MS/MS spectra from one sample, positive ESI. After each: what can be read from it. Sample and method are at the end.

Spectrum(title=1, precursor=330.1910, precursor_charge="1+", mz=np.array([60.0806,85.0283,94.9911,95.0847,123.0804,151.0747,169.0861,226.0896,253.1046,330.1901]), i=np.array([20,76,11,14,77,99,17,12,18,100]), ion=["C3H10N+","C4H5O2+","","C7H11+","C8H11O+","C9H11O2+","C9H13O3+","","C13H17O5+ loss of C3H11NO","C16H28NO6+ (precursor)"])
ID: CAR 9:2;O2, C16H27NO6, [M+H]+; acylcarnitine by its class-specific fragments. Eluted at 287 s.

Spectrum(title=2, precursor=724.3408, precursor_charge="1+", mz=np.array([166.0609,251.1478,437.2247,631.2847,653.3095,696.3445,706.3326,707.3337,719.3727,724.3379]), i=np.array([9,11,7,4,4,11,37,8,4,100]), ion=["C9H10O3+•","C11H23O6+","","","","C40H49F3NO6+ loss of CO","C41H47F3NO6+ loss of H2O","","","C41H49F3NO7+ (precursor)"])
ID: Ion C41H49F3NO7+; neutral C41H48F3NO7, RDBE 17; structure open. Eluted at 361 s.

Spectrum(title=3, precursor=308.0504, precursor_charge="1+", mz=np.array([89.0581,99.0796,125.0154,152.0241,169.0033,170.0358,198.0305,199.0357,206.0208,308.0490]), i=np.array([4,5,7,28,18,35,100,6,5,6]), ion=["","","C7H6Cl+ chlorobenzyl","C8H7ClN+","C8H6ClO2+ (piece *C(C(=O)O)c1ccccc1Cl)","C8H9ClNO+","C9H9ClNO2+","","","C15H15ClNO2S+ (precursor)"])
ID: Neutral formula C15H14ClNO2S ([M+H]+); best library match Clopidogrel carboxylic acid, SMILES O=C(O)C(c1ccccc1Cl)N1CCc2sccc2C1. (Organic acids and derivatives / Carboxylic acids and derivatives). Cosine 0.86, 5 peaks. Eluted at 380 s.

Spectrum(title=4, precursor=107.0851, precursor_charge="1+", mz=np.array([41.0253,51.0222,55.0542,62.9815,65.0386,77.0392,79.0535,80.0493,91.0545,105.0676]), i=np.array([7,10,8,8,33,33,26,11,100,20]), ion=["","C4H3+ loss of C4H8","C4H7+ loss of C4H4","","C5H5+ loss of C3H6","C6H5+ loss of C2H6","C6H7+ loss of C2H4","","C7H7+ loss of CH4",""])
ID: The ion is C8H11+. Eluted at 399 s.

Spectrum(title=5, precursor=416.1904, precursor_charge="1+", mz=np.array([85.0297,113.0247,141.0173,147.0806,159.0282,159.1163,160.1184,205.1222,317.1386,363.1423]), i=np.array([7,5,10,4,7,100,6,10,5,32]), ion=["","","C6H5O4+","C10H11O+","C6H7O5+","C12H15+","","C13H17O2+","C18H21O5+ loss of CH9NO4","C19H23O7+ loss of 2 H2O + NH3"])
ID: C19H30NO9+; most likely C19H26O9 as [M+NH4]+. No structure assigned. Eluted at 402 s.

Spectrum(title=6, precursor=454.2067, precursor_charge="1+", mz=np.array([86.0960,141.0152,165.0890,240.1172,272.1897,278.1736,279.1786,286.1318,306.1675,341.0089]), i=np.array([17,7,11,7,6,100,14,5,4,4]), ion=["C5H12N+","","C10H13O2+","","","C16H24NO3+","","","C17H24NO4+",""])
ID: C22H32NO9+; most likely C22H31NO9 as [M+H]+. No structure assigned. Likely class: Organooxygen compounds. Eluted at 445 s.
Candidates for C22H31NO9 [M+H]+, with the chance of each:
  O=C(O)C1OC(Oc2cc(CCCCC(=O)N3CCCCC3)ccc2O)C(O)C(O)C1O (in silico) (0.12)
  O=C(O)C1OC(Oc2ccc(CCCCC(=O)N3CCCCC3)cc2O)C(O)C(O)C1O (in silico) (0.10)
  something else (0.78)

Spectrum(title=7, precursor=411.1919, precursor_charge="1+", mz=np.array([73.0366,91.0534,102.0552,134.0952,160.0782,160.1125,178.0853,206.1166,318.1177,393.2077]), i=np.array([7,7,11,6,7,11,12,100,7,6]), ion=["","C7H7+","C4H8NO2+","C9H12N+","","","C10H12NO2+","C12H16NO2+","",""])
ID: [M+H]+ of C23H26N2O5: Quinaprilat, CC(NC(CCc1ccccc1)C(=O)O)C(=O)N1Cc2ccccc2CC1C(=O)O, or an isomer much like it. Likely class: Carboxylic acids and derivatives. Eluted at 447 s.
Candidates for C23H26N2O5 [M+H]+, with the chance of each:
  Quinaprilat, CC(NC(CCc1ccccc1)C(=O)O)C(=O)N1Cc2ccccc2CC1C(=O)O (0.92)
  something else (0.08)

Spectrum(title=8, precursor=167.0702, precursor_charge="1+", mz=np.array([43.0181,55.0544,57.0336,66.0456,67.0542,77.0384,94.9434,96.9365,105.0697,149.0594]), i=np.array([25,20,100,12,25,14,10,11,16,17]), ion=["C2H3O+","C4H7+","C3H5O+","","C5H7+","C6H5+ loss of C3H6O3","","","C8H9+ loss of CH2O3","C9H9O2+ loss of H2O"])
ID: The ion is C9H11O3+. Eluted at 486 s.

Spectrum(title=9, precursor=147.0766, precursor_charge="1+", mz=np.array([56.0497,57.9350,71.9534,84.0441,86.9395,90.9041,91.0551,95.0122,104.0611,130.0516]), i=np.array([11,12,8,100,7,11,28,7,7,8]), ion=["C3H6N+ loss of C2H5NO3","","","C4H6NO+ loss of CH5NO2","","","","","",""])
ID: C5H11N2O3+; most likely C5H10N2O3 as [M+H]+. No structure assigned. Eluted at 494 s.
Candidates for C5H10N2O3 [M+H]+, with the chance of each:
  Glutamine, NC(=O)CCC(N)C(=O)O (0.19)
  something else (0.81)

Spectrum(title=10, precursor=135.0803, precursor_charge="1+", mz=np.array([43.0534,59.9312,60.9878,77.0392,79.0546,91.0543,92.0643,93.0700,107.0485,135.0806]), i=np.array([26,26,28,80,88,100,33,32,73,41]), ion=["C3H7+ loss of C6H4O","","","C6H5+ loss of C3H6O","C6H7+ loss of C3H4O","C7H7+ loss of C2H4O","","C7H9+ loss of C2H2O","C7H7O+ loss of C2H4","C9H11O+ (precursor)"])
ID: The ion is C9H11O+. Eluted at 500 s.

Spectrum(title=11, precursor=149.0596, precursor_charge="1+", mz=np.array([56.9431,65.0391,69.0694,71.9532,93.0344,93.0702,105.0691,114.9570,121.0282,133.1003]), i=np.array([8,66,11,9,95,18,6,8,100,7]), ion=["","C5H5+ loss of C4H4O2","","","","C7H9+ loss of C2O2","C8H9+ loss of CO2","","C7H5O2+ loss of C2H4",""])
ID: The ion is C9H9O2+. Eluted at 507 s.
Candidates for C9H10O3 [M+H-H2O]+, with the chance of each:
  4-ethoxybenzoic acid, CCOc1ccc(C(=O)O)cc1 (0.07)
  2-Ethoxybenzoic acid, CCOc1ccccc1C(=O)O (0.06)
  Ethyl salicylate, CCOC(=O)c1ccccc1O (0.03)
  something else (0.84)

Spectrum(title=12, precursor=136.1119, precursor_charge="1+", mz=np.array([46.9872,56.9649,82.9593,91.0547,92.0585,94.0381,108.0452,108.0873,119.0327,119.0654]), i=np.array([15,18,14,100,19,11,8,16,9,7]), ion=["","","","C7H7+ loss of C2H7N","","","","","",""])
ID: The ion is C9H14N+. Eluted at 508 s.

Spectrum(title=13, precursor=400.2482, precursor_charge="1+", mz=np.array([64.0160,124.0852,165.0532,182.0803,199.1100,209.9074,219.1731,229.8614,309.8299,340.8499]), i=np.array([11,10,25,24,12,11,100,12,11,14]), ion=["","","C9H9O3+","C9H12NO3+","C14H15O+","","C15H23O+","","",""])
ID: The ion is C24H34NO4+. Eluted at 510 s.

Spectrum(title=14, precursor=235.1324, precursor_charge="1+", mz=np.array([43.0184,69.0330,71.0497,105.0335,107.0483,135.0792,147.0803,149.0569,165.0900,175.1097]), i=np.array([32,30,78,31,61,31,33,20,100,43]), ion=["C2H3O+","C4H5O+","C4H7O+","C7H5O+","C7H7O+","C9H11O+","C10H11O+ loss of C4H8O2","","C10H13O2+ loss of C4H6O","C12H15O+ loss of C2H4O2"])
ID: C14H19O3+; most likely C14H18O3 as [M+H]+. No structure assigned. Eluted at 515 s.

Spectrum(title=15, precursor=139.0388, precursor_charge="1+", mz=np.array([41.0394,43.0185,43.0557,53.0390,55.0551,65.0392,78.9528,83.0496,95.0858,139.0385]), i=np.array([27,100,22,42,19,97,17,29,20,28]), ion=["C3H5+ loss of C4H2O3","C2H3O+ loss of C5H4O2","","C4H5+ loss of C3H2O3","C4H7+ loss of C3O3","C5H5+ loss of C2H2O3","","C5H7O+ loss of C2O2","","C7H7O3+ (precursor)"])
ID: The ion is C7H7O3+. Eluted at 524 s.

Spectrum(title=16, precursor=347.2211, precursor_charge="1+", mz=np.array([81.0698,165.0911,177.0905,177.1262,189.0888,191.1070,203.1067,217.1211,311.1983,329.2096]), i=np.array([20,100,23,21,16,22,91,37,26,32]), ion=["C6H9+","C10H13O2+","C11H13O2+","C12H17O+","C12H13O2+","","C13H15O2+","C14H17O2+","C21H27O2+ loss of 2 H2O","C21H29O3+ loss of H2O"])
ID: C21H31O4+; most likely C21H30O4 as [M+H]+. No structure assigned. Eluted at 566 s.
Candidates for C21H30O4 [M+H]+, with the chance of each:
  Cc1c(C)c2c(c(C)c1O)C=CC(C)(CCCC(C)CCC(=O)O)O2 (in silico) (0.13)
  something else (0.87)

Spectrum(title=17, precursor=430.2940, precursor_charge="1+", mz=np.array([73.0463,76.0396,158.0780,186.1086,227.1411,319.2401,337.2523,338.2523,412.2808,430.2971]), i=np.array([13,16,15,12,12,20,85,18,100,15]), ion=["","C2H6NO2+","","","C16H19O+","C24H31+","C24H33O+ loss of C2H7NO3","","C26H38NO3+ loss of H2O","C26H40NO4+ (precursor)"])
ID: The ion is C26H40NO4+. Eluted at 586 s.

Spectrum(title=18, precursor=153.0543, precursor_charge="1+", mz=np.array([41.0392,43.0182,43.0542,55.0544,59.0494,65.0385,69.0695,93.0325,95.0853,111.0776]), i=np.array([17,100,29,32,16,18,32,31,18,12]), ion=["C3H5+","C2H3O+","","C4H7+ loss of C4H2O3","","C5H5+ loss of C3H4O3","C5H9+ loss of C3O3","C6H5O+ loss of C2H4O2","",""])
ID: Best ion formula, uncertain: C8H9O3+. May be an in-source fragment. Eluted at 588 s.

Spectrum(title=19, precursor=223.2054, precursor_charge="1+", mz=np.array([43.0545,57.0698,58.0721,69.0708,79.0531,92.9998,93.0687,107.0851,121.0651,135.1169]), i=np.array([45,100,36,38,44,63,88,45,47,91]), ion=["C3H7+","C4H9+","","","C6H7+","","C7H9+","C8H11+","","C10H15+ loss of C5H12O"])
ID: The ion is C15H27O+. Eluted at 595 s.
Candidates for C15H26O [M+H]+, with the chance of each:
  Guaiol(-), CC1CCC(C(C)(C)O)CC2=C1CCC2C (0.25)
  Bisabolol, CC(C)=CCCC(C)(O)C1CC=C(C)CC1 (0.20)
  Globulol, CC1CCC2C1C1C(CCC2(C)O)C1(C)C (0.19)
  something else (0.36)

Spectrum(title=20, precursor=151.1475, precursor_charge="1+", mz=np.array([43.0543,53.0399,54.0468,57.0701,67.0538,71.0872,81.0703,95.0855,108.0780,109.1000]), i=np.array([19,14,13,24,52,14,13,100,16,40]), ion=["C3H7+","","","C4H9+ loss of C7H10","C5H7+ loss of C6H12","","C6H9+ loss of C5H10","C7H11+ loss of C4H8","","C8H13+ loss of C3H6"])
ID: The ion is C11H19+. Eluted at 604 s.

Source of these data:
Organism: Homo sapiens
MS platform: 6545 Q-TOF LC/MS
Method: reversed-phase LC
Dose: 5 uL injection
Data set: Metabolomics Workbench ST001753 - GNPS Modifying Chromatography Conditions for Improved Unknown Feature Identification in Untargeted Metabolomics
